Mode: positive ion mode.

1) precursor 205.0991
118.0659 24 C8H8N+ (C3H5NO2 lost)
144.0854 27
146.0617 141 C9H8NO+ (C2H5NO lost)
147.0597 33
159.0905 56 C10H11N2+ (CH2O2 lost)
186.9663 42
188.0713 999 C11H10NO2+ (NH3 lost)
189.0753 117
199.1434 26
205.0976 232 precursor
Call: [M+H]+, C11H12N2O2, NC(Cc1c[nH]c2ccccc12)C(=O)O, Tryptophan [level 2] Ambiguous: O=C(O)CNCc1c[nH]c2ccccc12 fits too. Compound class: Organoheterocyclic compounds / Indoles and derivatives. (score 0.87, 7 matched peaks). Retention 1.1 min.

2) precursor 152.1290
117.0933 284
118.0931 131
135.1031 999 C6H15O3+ (NH3 lost)
140.0458 43
152.1310 124
Call: C6H18NO3+; most likely C6H14O3 as [M+NH4]+. No structure assigned. Retention 0.9 min.
Possible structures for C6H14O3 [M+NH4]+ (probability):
1,1'-oxydi-2-propanol, CC(O)COCC(C)O: 0.06
2-(2-Ethoxyethoxy)ethanol, CCOCCOCCO: 0.04
not listed: 0.90

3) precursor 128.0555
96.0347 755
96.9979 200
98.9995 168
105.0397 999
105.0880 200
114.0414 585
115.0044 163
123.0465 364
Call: No annotation. Retention 1.0 min.

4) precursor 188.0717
115.0549 190 C9H7+ (C2H3NO2 lost)
115.1472 35
144.0790 151 C10H10N+ (CO2 lost)
145.0837 207
146.0586 485 C9H8NO+ (C2H2O lost)
155.9758 167
170.0689 150
170.1280 140
170.9597 119
188.0721 999 precursor
Call: Ion formula C11H10NO2+; adduct and structure open. Retention 1.1 min.

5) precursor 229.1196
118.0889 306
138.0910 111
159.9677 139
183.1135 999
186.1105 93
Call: Unknown. Retention 1.4 min.

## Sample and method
Species: Homo sapiens
Instrument: maXis
Preparation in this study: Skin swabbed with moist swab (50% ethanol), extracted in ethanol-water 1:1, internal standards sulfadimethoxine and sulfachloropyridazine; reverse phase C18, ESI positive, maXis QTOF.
Sample: method: C18 reverse phase, ESI positive, maXis; material: facial skin swab; extract: ethanol-water 1:1; clinical group: healthy
Dataset: Shiseido skin samples
Repository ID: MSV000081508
